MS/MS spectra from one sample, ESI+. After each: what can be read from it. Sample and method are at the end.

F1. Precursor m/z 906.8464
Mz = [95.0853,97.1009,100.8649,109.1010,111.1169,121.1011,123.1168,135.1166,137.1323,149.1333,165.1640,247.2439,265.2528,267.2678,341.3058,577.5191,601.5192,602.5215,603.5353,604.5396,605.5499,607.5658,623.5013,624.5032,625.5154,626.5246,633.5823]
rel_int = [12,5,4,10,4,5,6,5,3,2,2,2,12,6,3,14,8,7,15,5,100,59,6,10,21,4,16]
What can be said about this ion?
Lipid: TG 54:1 (C57H108O6, [M+NH4]+). Sum composition; the individual chains are not resolved. Elutes at 1757 s.
Peaks:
  95.0853 C7H11+
  97.1009 C7H13+
  109.1010 C8H13+
  111.1169 C8H15+
  121.1011 C9H13+
  123.1168 C9H15+
  135.1166 C10H15+
  265.2528 C18H33O+
  267.2678 C18H35O+
  577.5191 C37H69O4+
  605.5499 C39H73O4+
  607.5658 C39H75O4+
  633.5823 C41H77O4+

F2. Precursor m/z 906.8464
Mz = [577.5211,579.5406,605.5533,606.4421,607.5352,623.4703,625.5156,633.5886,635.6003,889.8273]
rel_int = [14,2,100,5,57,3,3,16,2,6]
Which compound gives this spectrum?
triacylglycerol; TG 54:1; C57H108O6; [M+NH4]+. Elutes at 1758 s.

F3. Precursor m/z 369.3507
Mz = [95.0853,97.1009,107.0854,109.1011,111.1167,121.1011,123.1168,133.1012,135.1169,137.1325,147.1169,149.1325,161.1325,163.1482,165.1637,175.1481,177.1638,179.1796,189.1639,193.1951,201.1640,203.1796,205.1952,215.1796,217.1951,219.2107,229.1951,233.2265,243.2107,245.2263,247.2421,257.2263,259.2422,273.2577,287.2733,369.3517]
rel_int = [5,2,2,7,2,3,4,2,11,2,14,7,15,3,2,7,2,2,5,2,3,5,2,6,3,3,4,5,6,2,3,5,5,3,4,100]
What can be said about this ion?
The ion is C27H45+. Class: Steroids and steroid derivatives. Elutes at 1762 s.
Peaks:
  95.0853 C7H11+
  97.1009 C7H13+
  107.0854 C8H11+
  109.1011 C8H13+
  111.1167 C8H15+
  121.1011 C9H13+
  123.1168 C9H15+
  133.1012 C10H13+
  135.1169 C10H15+
  137.1325 C10H17+
  147.1169 C11H15+
  149.1325 C11H17+
  161.1325 C12H17+
  163.1482 C12H19+
  165.1637 C12H21+
  175.1481 C13H19+
  177.1638 C13H21+
  179.1796 C13H23+
  189.1639 C14H21+
  193.1951 C14H25+
  201.1640 C15H21+
  203.1796 C15H23+
  205.1952 C15H25+
  215.1796 C16H23+
  217.1951 C16H25+
  219.2107 C16H27+
  229.1951 C17H25+
  233.2265 C17H29+
  243.2107 C18H27+
  245.2263 C18H29+
  247.2421 C18H31+
  257.2263 C19H29+
  259.2422 C19H31+
  273.2577 C20H33+ (loss of C7H12)
  287.2733 C21H35+ (loss of C6H10)
  369.3517 C27H45+ precursor

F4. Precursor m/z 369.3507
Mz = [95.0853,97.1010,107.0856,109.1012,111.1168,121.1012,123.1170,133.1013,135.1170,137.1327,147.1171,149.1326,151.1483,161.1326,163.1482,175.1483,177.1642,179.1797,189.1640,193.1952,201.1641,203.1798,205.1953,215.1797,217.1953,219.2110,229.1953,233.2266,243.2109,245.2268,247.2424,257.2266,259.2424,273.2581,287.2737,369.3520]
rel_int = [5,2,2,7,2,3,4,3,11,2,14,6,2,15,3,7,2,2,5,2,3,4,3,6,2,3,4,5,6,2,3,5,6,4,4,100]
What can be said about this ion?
The ion is C27H45+. Class: Steroids and steroid derivatives. Elutes at 1776 s.
Peaks:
  95.0853 C7H11+
  97.1010 C7H13+
  107.0856 C8H11+
  109.1012 C8H13+
  111.1168 C8H15+
  121.1012 C9H13+
  123.1170 C9H15+
  133.1013 C10H13+
  135.1170 C10H15+
  137.1327 C10H17+
  147.1171 C11H15+
  149.1326 C11H17+
  151.1483 C11H19+
  161.1326 C12H17+
  163.1482 C12H19+
  175.1483 C13H19+
  177.1642 C13H21+
  179.1797 C13H23+
  189.1640 C14H21+
  193.1952 C14H25+
  201.1641 C15H21+
  203.1798 C15H23+
  205.1953 C15H25+
  215.1797 C16H23+
  217.1953 C16H25+
  219.2110 C16H27+
  229.1953 C17H25+
  233.2266 C17H29+
  243.2109 C18H27+
  245.2268 C18H29+
  247.2424 C18H31+
  257.2266 C19H29+
  259.2424 C19H31+
  273.2581 C20H33+ (loss of C7H12)
  287.2737 C21H35+ (loss of C6H10)
  369.3520 C27H45+ precursor

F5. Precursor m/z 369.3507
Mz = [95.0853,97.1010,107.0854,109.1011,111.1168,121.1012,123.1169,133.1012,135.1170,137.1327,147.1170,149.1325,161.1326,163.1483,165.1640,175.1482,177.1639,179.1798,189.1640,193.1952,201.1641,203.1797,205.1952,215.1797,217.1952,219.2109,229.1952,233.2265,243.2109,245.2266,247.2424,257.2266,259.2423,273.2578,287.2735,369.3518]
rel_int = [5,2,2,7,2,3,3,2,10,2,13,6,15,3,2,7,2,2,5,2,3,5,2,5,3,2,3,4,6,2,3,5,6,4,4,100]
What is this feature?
The ion is C27H45+. Elutes at 1790 s.
Peaks:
  95.0853 C7H11+
  97.1010 C7H13+
  107.0854 C8H11+
  109.1011 C8H13+
  111.1168 C8H15+
  121.1012 C9H13+
  123.1169 C9H15+
  133.1012 C10H13+
  135.1170 C10H15+
  137.1327 C10H17+
  147.1170 C11H15+
  149.1325 C11H17+
  161.1326 C12H17+
  163.1483 C12H19+
  165.1640 C12H21+
  175.1482 C13H19+
  177.1639 C13H21+
  179.1798 C13H23+
  189.1640 C14H21+
  193.1952 C14H25+
  201.1641 C15H21+
  203.1797 C15H23+
  205.1952 C15H25+
  215.1797 C16H23+
  217.1952 C16H25+
  219.2109 C16H27+
  229.1952 C17H25+
  233.2265 C17H29+
  243.2109 C18H27+
  245.2266 C18H29+
  247.2424 C18H31+
  257.2266 C19H29+
  259.2423 C19H31+
  273.2578 C20H33+ (loss of C7H12)
  287.2735 C21H35+ (loss of C6H10)
  369.3518 C27H45+ precursor

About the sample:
Species: Homo sapiens
Extract: modified Folch chloroform/methanol
Material: plasma
Method: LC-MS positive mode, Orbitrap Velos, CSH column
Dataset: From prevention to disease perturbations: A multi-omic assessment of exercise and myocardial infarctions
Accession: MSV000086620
